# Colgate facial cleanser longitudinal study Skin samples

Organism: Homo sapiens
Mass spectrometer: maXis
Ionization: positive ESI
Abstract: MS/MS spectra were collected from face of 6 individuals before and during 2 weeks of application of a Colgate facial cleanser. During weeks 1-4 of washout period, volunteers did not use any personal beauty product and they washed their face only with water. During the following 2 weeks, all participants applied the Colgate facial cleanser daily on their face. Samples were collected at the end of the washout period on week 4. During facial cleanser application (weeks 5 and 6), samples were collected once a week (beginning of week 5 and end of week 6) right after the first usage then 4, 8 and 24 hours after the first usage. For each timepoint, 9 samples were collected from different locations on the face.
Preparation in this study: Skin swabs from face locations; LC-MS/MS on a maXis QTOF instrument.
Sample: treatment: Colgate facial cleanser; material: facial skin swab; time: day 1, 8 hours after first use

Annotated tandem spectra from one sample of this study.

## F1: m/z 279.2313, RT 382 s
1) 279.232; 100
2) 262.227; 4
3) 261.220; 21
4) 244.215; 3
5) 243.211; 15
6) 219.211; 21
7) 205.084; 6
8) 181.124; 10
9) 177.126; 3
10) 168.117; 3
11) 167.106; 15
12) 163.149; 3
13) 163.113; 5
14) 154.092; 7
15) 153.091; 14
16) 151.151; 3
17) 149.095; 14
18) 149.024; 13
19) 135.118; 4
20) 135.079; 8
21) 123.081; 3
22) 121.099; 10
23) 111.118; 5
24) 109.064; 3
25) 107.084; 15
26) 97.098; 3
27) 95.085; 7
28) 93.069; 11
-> The ion is C18H31O2+. Likely class: Fatty Acyls.
Peak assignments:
93.069 C7H9+
95.085 C7H11+
109.064 C7H9O+
123.081 C8H11O+
135.079 C9H11O+
149.095 C10H13O+
153.091 C9H13O2+
167.106 C10H15O2+
177.126 C12H17O+
219.211 C16H27+ loss of C2H4O2
261.220 C18H29O+ loss of H2O
262.227 C18H30O+•
279.232 C18H31O2+ precursor

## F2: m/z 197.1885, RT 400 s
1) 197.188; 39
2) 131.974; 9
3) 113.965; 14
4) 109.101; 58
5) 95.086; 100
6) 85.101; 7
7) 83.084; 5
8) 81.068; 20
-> The ion is C13H25O+.
Peak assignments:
85.101 C6H13+
95.086 C7H11+
109.101 C8H13+ loss of C5H12O
197.188 C13H25O+ precursor

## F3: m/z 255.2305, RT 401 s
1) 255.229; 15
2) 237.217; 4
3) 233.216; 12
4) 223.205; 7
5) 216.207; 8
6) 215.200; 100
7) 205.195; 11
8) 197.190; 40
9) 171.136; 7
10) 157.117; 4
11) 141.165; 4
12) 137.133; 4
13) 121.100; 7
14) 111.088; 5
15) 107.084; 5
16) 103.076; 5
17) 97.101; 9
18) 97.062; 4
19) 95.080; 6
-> The ion is C16H31O2+.
Peak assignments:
97.101 C7H13+
103.076 C5H11O2+
121.100 C9H13+
197.190 C13H25O+ loss of C3H6O
205.195 C15H25+ loss of CH6O2
215.200 C13H27O2+ loss of C3H4
223.205 C15H27O+ loss of CH4O
255.229 C16H31O2+ precursor

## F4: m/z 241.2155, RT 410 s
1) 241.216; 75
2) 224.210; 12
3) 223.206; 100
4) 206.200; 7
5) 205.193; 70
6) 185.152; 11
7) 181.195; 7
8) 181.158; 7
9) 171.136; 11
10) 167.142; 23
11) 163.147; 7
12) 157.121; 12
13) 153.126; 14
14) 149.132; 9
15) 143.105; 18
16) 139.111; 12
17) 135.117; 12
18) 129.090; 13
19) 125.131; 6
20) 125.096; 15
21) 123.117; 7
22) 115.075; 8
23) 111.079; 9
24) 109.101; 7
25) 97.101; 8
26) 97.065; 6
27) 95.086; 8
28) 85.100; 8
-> Likely formula C15H28O2 ([M+H]+, ion C15H29O2+).
Peak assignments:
95.086 C7H11+
97.065 C6H9O+
97.101 C7H13+
109.101 C8H13+
111.079 C7H11O+
115.075 C6H11O2+
123.117 C9H15+
125.096 C8H13O+
125.131 C9H17+
129.090 C7H13O2+
139.111 C9H15O+
153.126 C10H17O+ loss of C5H12O
157.121 C9H17O2+ loss of C6H12
163.147 C12H19+ loss of C3H10O2
167.142 C11H19O+ loss of C4H10O
181.158 C12H21O+ loss of C3H8O
181.195 C13H25+ loss of C2H4O2
205.193 C15H25+ loss of 2 H2O
223.206 C15H27O+ loss of H2O
241.216 C15H29O2+ precursor

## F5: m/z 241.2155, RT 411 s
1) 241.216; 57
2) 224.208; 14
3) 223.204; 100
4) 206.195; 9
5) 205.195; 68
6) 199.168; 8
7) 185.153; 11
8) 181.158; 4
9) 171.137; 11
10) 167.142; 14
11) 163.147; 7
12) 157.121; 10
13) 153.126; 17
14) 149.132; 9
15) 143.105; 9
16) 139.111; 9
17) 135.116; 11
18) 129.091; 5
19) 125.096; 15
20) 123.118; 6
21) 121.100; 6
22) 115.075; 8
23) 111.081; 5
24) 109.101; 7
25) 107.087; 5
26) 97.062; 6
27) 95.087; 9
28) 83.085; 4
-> Likely formula C15H28O2 ([M+H]+, ion C15H29O2+).
Peak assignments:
83.085 C6H11+
109.101 C8H13+
111.081 C7H11O+
115.075 C6H11O2+
121.100 C9H13+
125.096 C8H13O+
129.091 C7H13O2+
139.111 C9H15O+
153.126 C10H17O+ loss of C5H12O
157.121 C9H17O2+ loss of C6H12
163.147 C12H19+ loss of C3H10O2
167.142 C11H19O+ loss of C4H10O
171.137 C10H19O2+ loss of C5H10
181.158 C12H21O+ loss of C3H8O
185.153 C11H21O2+ loss of C4H8
199.168 C12H23O2+ loss of C3H6
205.195 C15H25+ loss of 2 H2O
223.204 C15H27O+ loss of H2O
241.216 C15H29O2+ precursor

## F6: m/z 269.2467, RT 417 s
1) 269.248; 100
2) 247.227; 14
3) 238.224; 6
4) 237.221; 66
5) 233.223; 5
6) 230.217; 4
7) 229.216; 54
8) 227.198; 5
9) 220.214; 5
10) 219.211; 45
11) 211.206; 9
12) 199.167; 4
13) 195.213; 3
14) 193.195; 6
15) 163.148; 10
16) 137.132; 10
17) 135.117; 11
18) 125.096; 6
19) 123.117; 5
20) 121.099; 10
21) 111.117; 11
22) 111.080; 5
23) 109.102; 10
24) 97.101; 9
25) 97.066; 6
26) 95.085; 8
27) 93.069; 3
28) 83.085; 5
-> The ion is C17H33O2+. Likely class: Fatty Acyls.
Peak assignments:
83.085 C6H11+
93.069 C7H9+
95.085 C7H11+
97.101 C7H13+
109.102 C8H13+
111.080 C7H11O+
111.117 C8H15+
123.117 C9H15+
125.096 C8H13O+
135.117 C10H15+
137.132 C10H17+
193.195 C14H25+ loss of C3H8O2
211.206 C14H27O+ loss of C3H6O
219.211 C16H27+ loss of CH6O2
229.216 C14H29O2+ loss of C3H4
237.221 C16H29O+ loss of CH4O
269.248 C17H33O2+ precursor

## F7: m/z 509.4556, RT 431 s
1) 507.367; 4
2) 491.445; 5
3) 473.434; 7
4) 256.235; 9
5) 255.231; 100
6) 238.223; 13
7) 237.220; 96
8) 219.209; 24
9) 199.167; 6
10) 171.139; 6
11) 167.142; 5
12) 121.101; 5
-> The ion is C32H61O4+.
Peak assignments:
121.101 C9H13+
167.142 C11H19O+
219.209 C16H27+
237.220 C16H29O+
255.231 C16H31O2+
473.434 C32H57O2+ loss of 2 H2O
491.445 C32H59O3+ loss of H2O

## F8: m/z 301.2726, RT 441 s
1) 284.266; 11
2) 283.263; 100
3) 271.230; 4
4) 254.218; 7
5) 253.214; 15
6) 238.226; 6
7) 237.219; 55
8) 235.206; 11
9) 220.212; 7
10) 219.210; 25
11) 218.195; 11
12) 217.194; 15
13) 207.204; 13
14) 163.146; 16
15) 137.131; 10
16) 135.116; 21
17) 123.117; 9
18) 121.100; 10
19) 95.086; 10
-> Likely formula C18H36O3 ([M+H]+, ion C18H37O3+). Likely class: Fatty Acyls.
Ranked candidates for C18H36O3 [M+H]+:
ethyl 16-hydroxyhexadecanoate, CCOC(=O)CCCCCCCCCCCCCCCO: 0.06
ethyl 3-hydroxyhexadecanoate, CCCCCCCCCCCCCC(O)CC(=O)OCC: 0.05
not listed: 0.89
Peak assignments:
95.086 C7H11+
123.117 C9H15+
135.116 C10H15+
217.194 C16H25+ loss of C2H12O3
219.210 C16H27+ loss of C2H10O3
235.206 C16H27O+ loss of C2H10O2
237.219 C16H29O+ loss of C2H8O2
283.263 C18H35O2+ loss of H2O

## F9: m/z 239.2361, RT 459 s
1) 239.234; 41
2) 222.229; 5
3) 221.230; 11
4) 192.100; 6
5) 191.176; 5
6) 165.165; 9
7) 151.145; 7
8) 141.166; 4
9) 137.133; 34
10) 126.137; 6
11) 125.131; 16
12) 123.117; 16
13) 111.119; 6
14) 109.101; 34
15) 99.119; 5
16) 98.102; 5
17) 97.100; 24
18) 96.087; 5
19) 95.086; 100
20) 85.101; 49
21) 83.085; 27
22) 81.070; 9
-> The ion is C16H31O+. Likely class: Fatty Acyls.
Peak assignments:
81.070 C6H9+
83.085 C6H11+
85.101 C6H13+
95.086 C7H11+
97.100 C7H13+
109.101 C8H13+
123.117 C9H15+
125.131 C9H17+
239.234 C16H31O+ precursor

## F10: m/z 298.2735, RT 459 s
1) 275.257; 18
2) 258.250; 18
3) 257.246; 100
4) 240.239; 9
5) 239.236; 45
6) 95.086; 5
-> The ion is C18H36NO2+.
Peak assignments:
95.086 C7H11+
239.236 C16H31O+ loss of C2H5NO
257.246 C16H33O2+ loss of C2H3N

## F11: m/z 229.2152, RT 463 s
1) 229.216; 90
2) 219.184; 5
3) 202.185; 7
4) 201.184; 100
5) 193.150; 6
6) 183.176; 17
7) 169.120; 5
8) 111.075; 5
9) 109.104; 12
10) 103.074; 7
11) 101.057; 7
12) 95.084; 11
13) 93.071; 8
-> Likely formula C14H28O2 ([M+H]+, ion C14H29O2+). Likely class: Fatty Acyls.
Ranked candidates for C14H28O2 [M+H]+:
Ethyl dodecanoate, CCCCCCCCCCCC(=O)OCC: 0.38
not listed: 0.62
Peak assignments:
103.074 C5H11O2+
201.184 C12H25O2+ loss of C2H4
229.216 C14H29O2+ precursor

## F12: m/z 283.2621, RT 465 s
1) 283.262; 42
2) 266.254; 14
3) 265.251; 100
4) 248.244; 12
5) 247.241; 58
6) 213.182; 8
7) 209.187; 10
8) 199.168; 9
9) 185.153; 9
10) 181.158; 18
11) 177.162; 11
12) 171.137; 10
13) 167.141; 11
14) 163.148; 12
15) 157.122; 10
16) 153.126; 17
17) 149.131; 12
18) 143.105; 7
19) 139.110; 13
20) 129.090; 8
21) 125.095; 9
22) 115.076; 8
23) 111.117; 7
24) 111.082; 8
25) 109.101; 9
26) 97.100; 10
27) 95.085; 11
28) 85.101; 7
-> The ion is C18H35O2+.
Peak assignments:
85.101 C6H13+
95.085 C7H11+
97.100 C7H13+
109.101 C8H13+
111.117 C8H15+
125.095 C8H13O+
129.090 C7H13O2+
153.126 C10H17O+
157.122 C9H17O2+
171.137 C10H19O2+
181.158 C12H21O+
185.153 C11H21O2+ loss of C7H14
199.168 C12H23O2+ loss of C6H12
247.241 C18H31+ loss of 2 H2O
265.251 C18H33O+ loss of H2O
283.262 C18H35O2+ precursor

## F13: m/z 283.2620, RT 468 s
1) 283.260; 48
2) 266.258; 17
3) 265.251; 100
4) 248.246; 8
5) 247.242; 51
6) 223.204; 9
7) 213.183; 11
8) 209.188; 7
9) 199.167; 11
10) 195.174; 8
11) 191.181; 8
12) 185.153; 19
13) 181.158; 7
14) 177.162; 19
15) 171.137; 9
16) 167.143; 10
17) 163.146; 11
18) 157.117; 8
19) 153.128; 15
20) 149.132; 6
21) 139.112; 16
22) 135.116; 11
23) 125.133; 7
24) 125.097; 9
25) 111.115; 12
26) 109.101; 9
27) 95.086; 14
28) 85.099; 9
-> The ion is C18H35O2+.
Peak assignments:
95.086 C7H11+
109.101 C8H13+
125.133 C9H17+
135.116 C10H15+
139.112 C9H15O+
149.132 C11H17+
153.128 C10H17O+
167.143 C11H19O+
171.137 C10H19O2+
181.158 C12H21O+
185.153 C11H21O2+ loss of C7H14
195.174 C13H23O+ loss of C5H12O
209.188 C14H25O+ loss of C4H10O
223.204 C15H27O+ loss of C3H8O
247.242 C18H31+ loss of 2 H2O
265.251 C18H33O+ loss of H2O
283.260 C18H35O2+ precursor

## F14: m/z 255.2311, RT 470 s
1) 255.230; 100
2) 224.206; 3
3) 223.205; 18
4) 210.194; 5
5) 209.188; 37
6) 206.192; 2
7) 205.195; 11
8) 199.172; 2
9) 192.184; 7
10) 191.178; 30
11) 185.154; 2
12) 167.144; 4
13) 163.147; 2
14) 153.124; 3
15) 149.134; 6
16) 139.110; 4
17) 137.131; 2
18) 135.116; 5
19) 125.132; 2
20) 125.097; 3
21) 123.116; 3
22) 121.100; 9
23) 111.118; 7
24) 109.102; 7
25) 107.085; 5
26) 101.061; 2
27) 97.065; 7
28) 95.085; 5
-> The ion is C16H31O2+. Likely class: Fatty Acyls.
Peak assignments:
95.085 C7H11+
97.065 C6H9O+
107.085 C8H11+
121.100 C9H13+
123.116 C9H15+
125.132 C9H17+
135.116 C10H15+
185.154 C11H21O2+ loss of C5H10
191.178 C14H23+ loss of C2H8O2
205.195 C15H25+ loss of CH6O2
209.188 C14H25O+ loss of C2H6O
223.205 C15H27O+ loss of CH4O
255.230 C16H31O2+ precursor

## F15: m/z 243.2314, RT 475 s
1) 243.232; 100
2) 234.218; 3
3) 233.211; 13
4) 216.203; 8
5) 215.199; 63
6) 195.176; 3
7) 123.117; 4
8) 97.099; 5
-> Likely formula C15H30O2 ([M+H]+, ion C15H31O2+). Likely class: Fatty Acyls.
Ranked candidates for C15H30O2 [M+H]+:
Ethyl tridecanoate, CCCCCCCCCCCCC(=O)OCC: 0.36
not listed: 0.64
Peak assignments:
123.117 C9H15+
215.199 C13H27O2+ loss of C2H4
243.232 C15H31O2+ precursor

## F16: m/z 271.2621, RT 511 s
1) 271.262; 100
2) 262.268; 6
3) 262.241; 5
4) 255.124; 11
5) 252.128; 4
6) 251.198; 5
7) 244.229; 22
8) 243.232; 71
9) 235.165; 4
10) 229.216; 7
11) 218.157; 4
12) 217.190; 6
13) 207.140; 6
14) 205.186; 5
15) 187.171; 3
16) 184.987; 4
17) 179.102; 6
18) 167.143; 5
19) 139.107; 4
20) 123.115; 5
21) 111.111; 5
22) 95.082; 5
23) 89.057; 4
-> Likely formula C17H34O2 ([M+H]+, ion C17H35O2+). Likely class: Fatty Acyls.
Ranked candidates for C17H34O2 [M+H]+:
Ethyl pentadecanoate, CCCCCCCCCCCCCCC(=O)OCC: 0.46
not listed: 0.54
Peak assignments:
229.216 C14H29O2+ loss of C3H6
243.232 C15H31O2+ loss of C2H4
271.262 C17H35O2+ precursor

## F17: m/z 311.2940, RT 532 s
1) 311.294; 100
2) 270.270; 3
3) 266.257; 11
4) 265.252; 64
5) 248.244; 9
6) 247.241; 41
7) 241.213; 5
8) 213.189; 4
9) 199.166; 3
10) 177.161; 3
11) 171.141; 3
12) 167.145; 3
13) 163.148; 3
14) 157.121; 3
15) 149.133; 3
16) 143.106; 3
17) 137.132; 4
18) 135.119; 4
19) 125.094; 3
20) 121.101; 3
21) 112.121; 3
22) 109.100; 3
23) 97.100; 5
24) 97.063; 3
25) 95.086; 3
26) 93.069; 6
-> Likely formula C20H38O2 ([M+H]+, ion C20H39O2+). Likely class: Fatty Acyls.
Peak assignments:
93.069 C7H9+
95.086 C7H11+
97.100 C7H13+
109.100 C8H13+
121.101 C9H13+
137.132 C10H17+
143.106 C8H15O2+
149.133 C11H17+
157.121 C9H17O2+
163.148 C12H19+
247.241 C18H31+ loss of C2H8O2
265.252 C18H33O+ loss of C2H6O
311.294 C20H39O2+ precursor

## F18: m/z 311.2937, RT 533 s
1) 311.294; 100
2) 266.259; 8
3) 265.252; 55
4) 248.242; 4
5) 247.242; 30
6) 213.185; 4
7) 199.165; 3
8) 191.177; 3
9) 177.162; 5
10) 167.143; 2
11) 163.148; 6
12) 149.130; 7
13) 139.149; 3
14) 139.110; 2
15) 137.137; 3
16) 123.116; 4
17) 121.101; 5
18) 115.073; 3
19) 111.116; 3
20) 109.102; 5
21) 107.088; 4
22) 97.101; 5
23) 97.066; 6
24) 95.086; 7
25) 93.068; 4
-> Likely formula C20H38O2 ([M+H]+, ion C20H39O2+). Likely class: Fatty Acyls.
Peak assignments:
97.101 C7H13+
111.116 C8H15+
121.101 C9H13+
123.116 C9H15+
163.148 C12H19+
167.143 C11H19O+
213.185 C13H25O2+ loss of C7H14
247.242 C18H31+ loss of C2H8O2
265.252 C18H33O+ loss of C2H6O
311.294 C20H39O2+ precursor

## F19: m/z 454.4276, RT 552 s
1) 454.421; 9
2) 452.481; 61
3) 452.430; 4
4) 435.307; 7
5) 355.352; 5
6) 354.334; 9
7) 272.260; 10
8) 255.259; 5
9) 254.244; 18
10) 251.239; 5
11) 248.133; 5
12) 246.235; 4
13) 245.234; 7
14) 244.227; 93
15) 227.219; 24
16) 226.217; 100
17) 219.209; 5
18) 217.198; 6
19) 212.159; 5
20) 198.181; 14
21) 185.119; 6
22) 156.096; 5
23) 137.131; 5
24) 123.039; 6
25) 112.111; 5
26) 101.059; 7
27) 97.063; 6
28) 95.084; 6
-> Likely formula C28H55NO3 ([M+H]+, ion C28H56NO3+). Likely class: Fatty Acyls.
Ranked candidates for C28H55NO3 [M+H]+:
CCCCCCCCCCCCCC(=O)OCCNC(=O)CCCCCCCCCCC (in silico): 0.16
N-dodecanoyl-N-(2-hydroxyethyl)tetradecanamide, CCCCCCCCCCCCCC(=O)N(CCO)C(=O)CCCCCCCCCCC: 0.04
not listed: 0.80
Peak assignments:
101.059 C5H9O2+
112.111 C7H14N+
226.217 C14H28NO+
244.227 C14H30NO2+
354.334 C22H44NO2+
454.421 C28H56NO3+ precursor

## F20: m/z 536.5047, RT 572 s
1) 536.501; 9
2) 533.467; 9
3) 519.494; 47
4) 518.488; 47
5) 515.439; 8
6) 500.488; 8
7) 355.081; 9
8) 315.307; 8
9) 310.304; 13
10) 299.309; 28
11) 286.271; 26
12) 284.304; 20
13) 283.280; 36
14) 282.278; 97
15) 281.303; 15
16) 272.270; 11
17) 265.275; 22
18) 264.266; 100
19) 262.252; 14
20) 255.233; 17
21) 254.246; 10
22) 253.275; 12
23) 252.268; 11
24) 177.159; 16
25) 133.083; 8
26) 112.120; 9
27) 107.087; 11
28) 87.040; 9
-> Cer 18:1;O2/16:1, C34H65NO3, [M+H]+; ceramide by its class-specific fragments. Double-bond positions are not determined.
Peak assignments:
252.268 C17H34N+
262.252 C18H32N+
264.266 C18H34N+
282.278 C18H36NO+
536.501 C34H66NO3+ precursor

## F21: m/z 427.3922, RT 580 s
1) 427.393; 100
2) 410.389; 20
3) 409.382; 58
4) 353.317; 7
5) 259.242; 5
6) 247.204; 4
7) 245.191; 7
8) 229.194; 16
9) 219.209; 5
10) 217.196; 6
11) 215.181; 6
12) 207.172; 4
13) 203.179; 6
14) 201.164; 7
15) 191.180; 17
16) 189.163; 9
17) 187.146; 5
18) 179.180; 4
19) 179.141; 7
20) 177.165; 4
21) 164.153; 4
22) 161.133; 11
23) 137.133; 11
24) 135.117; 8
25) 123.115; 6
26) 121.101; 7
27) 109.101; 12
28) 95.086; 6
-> The ion is C30H51O+.
Ranked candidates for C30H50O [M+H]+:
obtusifoliol, C=C(CCC(C)C1CCC2(C)C3=C(CCC12C)C1(C)CCC(O)C(C)C1CC3)C(C)C: 0.12
cycloartenol, CC(C)=CCCC(C)C1CCC2(C)C3CCC4C(C)(C)C(O)CCC45CC35CCC12C: 0.07
lanosterol, CC(C)=CCCC(C)C1CCC2(C)C3=C(CCC12C)C1(C)CCC(O)C(C)(C)C1CC3: 0.06
Citrostadienol, CC=C(CCC(C)C1CCC2C3=CCC4C(C)C(O)CCC4(C)C3CCC21C)C(C)C: 0.06
C=C(CCC=C(C)CCC=C(C)C)C1CCC2C1(C)CCC1C(C)(C)C(O)CCC12C: 0.04
not listed: 0.65
Peak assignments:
95.086 C7H11+
109.101 C8H13+
121.101 C9H13+
135.117 C10H15+
189.163 C14H21+
201.164 C15H21+
203.179 C15H23+
229.194 C17H25+
247.204 C17H27O+
259.242 C19H31+
409.382 C30H49+ loss of H2O
410.389 C30H50+•
427.393 C30H51O+ precursor
